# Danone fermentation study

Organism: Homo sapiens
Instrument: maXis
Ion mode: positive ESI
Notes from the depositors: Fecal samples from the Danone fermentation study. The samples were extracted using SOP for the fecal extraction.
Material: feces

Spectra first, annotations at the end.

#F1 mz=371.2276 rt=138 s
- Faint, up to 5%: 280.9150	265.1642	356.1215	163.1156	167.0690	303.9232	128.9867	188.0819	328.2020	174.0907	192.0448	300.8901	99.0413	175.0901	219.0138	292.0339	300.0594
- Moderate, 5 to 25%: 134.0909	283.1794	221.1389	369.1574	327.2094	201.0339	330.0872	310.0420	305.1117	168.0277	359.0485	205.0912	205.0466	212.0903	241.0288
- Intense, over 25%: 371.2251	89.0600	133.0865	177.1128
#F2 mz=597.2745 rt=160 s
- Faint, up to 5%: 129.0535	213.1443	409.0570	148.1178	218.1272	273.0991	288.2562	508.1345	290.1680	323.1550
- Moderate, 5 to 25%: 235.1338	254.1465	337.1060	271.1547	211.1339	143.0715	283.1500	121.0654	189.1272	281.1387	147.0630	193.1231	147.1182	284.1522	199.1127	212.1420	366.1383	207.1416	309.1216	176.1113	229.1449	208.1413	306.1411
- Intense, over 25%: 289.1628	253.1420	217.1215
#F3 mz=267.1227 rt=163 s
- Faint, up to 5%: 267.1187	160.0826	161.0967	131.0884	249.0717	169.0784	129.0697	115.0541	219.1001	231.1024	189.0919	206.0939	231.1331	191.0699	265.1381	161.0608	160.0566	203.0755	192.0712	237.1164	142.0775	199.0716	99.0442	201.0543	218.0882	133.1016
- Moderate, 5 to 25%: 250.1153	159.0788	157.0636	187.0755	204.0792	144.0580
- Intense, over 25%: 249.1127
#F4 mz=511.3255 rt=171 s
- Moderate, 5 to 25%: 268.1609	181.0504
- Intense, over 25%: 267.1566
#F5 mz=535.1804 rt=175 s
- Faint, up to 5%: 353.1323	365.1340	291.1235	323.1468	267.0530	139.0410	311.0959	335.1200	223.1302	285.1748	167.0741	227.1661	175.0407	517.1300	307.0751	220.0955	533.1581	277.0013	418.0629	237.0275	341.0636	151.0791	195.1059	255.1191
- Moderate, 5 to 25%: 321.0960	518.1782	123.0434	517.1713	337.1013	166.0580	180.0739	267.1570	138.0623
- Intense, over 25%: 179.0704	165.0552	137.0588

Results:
F1 (371.2276): Ion formula C16H35O9+; adduct and structure open.
Peaks: 89.0600 = C4H9O2+; 133.0865 = C6H13O3+; 177.1128 = C8H17O4+; 221.1389 = C10H21O5+; 265.1642 = C12H25O6+; 371.2251 = C16H35O9+ (precursor)
F2 (597.2745): C26H45O15+; most likely C26H44O15 as [M+H]+. No structure assigned.
Peaks: 121.0654 = C8H9O+; 129.0535 = C6H9O3+; 189.1272 = C13H17O+; 193.1231 = C12H17O2+; 217.1215 = C14H17O2+; 235.1338 = C14H19O3+; 253.1420 = C14H21O4+; 271.1547 = C14H23O5+; 281.1387 = C15H21O5+; 289.1628 = C14H25O6+
F3 (267.1227): C14H19O5+; most likely C14H18O5 as [M+H]+. No structure assigned.
Peaks: 157.0636 = C11H9O+; 161.0967 = C11H13O+; 187.0755 = C12H11O2+; 249.1127 = C14H17O4+
F4 (511.3255): Ion formula C26H48NaO8+; adduct and structure open.
Peaks: 267.1566 = C13H24NaO4+
F5 (535.1804): C26H31O12+; most likely C26H30O12 as [M+H]+. No structure assigned.
Peaks: 123.0434 = C7H7O2+; 137.0588 = C8H9O2+; 165.0552 = C9H9O3+; 179.0704 = C10H11O3+; 291.1235 = C16H19O5+; 321.0960 = C16H17O7+; 323.1468 = C17H23O6+; 517.1713 = C26H29O11+
